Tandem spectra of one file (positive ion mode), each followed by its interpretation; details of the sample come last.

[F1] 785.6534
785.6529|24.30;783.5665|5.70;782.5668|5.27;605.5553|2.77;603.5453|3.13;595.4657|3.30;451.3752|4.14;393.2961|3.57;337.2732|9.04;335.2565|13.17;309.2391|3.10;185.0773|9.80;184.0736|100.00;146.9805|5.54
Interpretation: Lipid SM 40:2;O2 (C45H89N2O6P, [M+H]+); chains and positions are not fixed. Retention 686 s.
Assigned peaks: 335.2565: C21H35O3+ | 337.2732: C21H37O3+ | 785.6529: C45H90N2O6P+ (precursor)

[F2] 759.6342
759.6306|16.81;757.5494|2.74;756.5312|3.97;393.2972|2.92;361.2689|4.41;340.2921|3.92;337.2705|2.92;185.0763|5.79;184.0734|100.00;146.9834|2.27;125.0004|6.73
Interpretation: C43H88N2O6P+; most likely C43H87N2O6P as [M+H]+. No structure assigned. Class: Sphingolipids. Retention 690 s.

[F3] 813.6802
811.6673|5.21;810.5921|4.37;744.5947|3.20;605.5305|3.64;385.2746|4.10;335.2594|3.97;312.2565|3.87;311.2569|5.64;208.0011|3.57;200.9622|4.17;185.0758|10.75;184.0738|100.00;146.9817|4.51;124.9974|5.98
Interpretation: Lipid SM 42:2;O2 (C47H93N2O6P, [M+H]+); chains and positions are not fixed. Retention 686 s.
Assigned peaks: 311.2569: C19H35O3+

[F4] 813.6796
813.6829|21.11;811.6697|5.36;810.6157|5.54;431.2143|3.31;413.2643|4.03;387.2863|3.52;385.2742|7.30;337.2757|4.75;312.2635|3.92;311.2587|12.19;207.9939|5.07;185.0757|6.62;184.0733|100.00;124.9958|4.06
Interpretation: Level 3: SM 42:2;O2 | C47H93N2O6P | [M+H]+. Only the total of carbons and double bonds is known. Retention 688 s.

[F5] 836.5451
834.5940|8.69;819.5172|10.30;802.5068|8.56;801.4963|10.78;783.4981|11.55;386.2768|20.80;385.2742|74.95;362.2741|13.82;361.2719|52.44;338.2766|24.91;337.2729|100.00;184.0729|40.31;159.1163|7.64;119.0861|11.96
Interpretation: Ion formula C46H79NO10P+; adduct and structure open. Class: Glycerophospholipids. Retention 691 s.
Assigned peaks: 119.0861: C9H11+ | 159.1163: C12H15+ | 337.2729: C21H37O3+ | 361.2719: C23H37O3+ | 385.2742: C25H37O3+ | 783.4981: C46H72O8P+ (loss of 2 H2O + NH3) | 802.5068: C45H73NO9P+ (loss of CH6O) | 819.5172: C46H76O10P+ (loss of NH3)

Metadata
Species: Homo sapiens
Acquired on: maXis
Run details: extract: ethyl acetate:methanol:water 2:2:1; clinical group: cystic fibrosis; material: lung tissue
Data set: Cystic Fibrosis Human lung tissue
Keywords: cystic fibrosis, human tissue, lung
MassIVE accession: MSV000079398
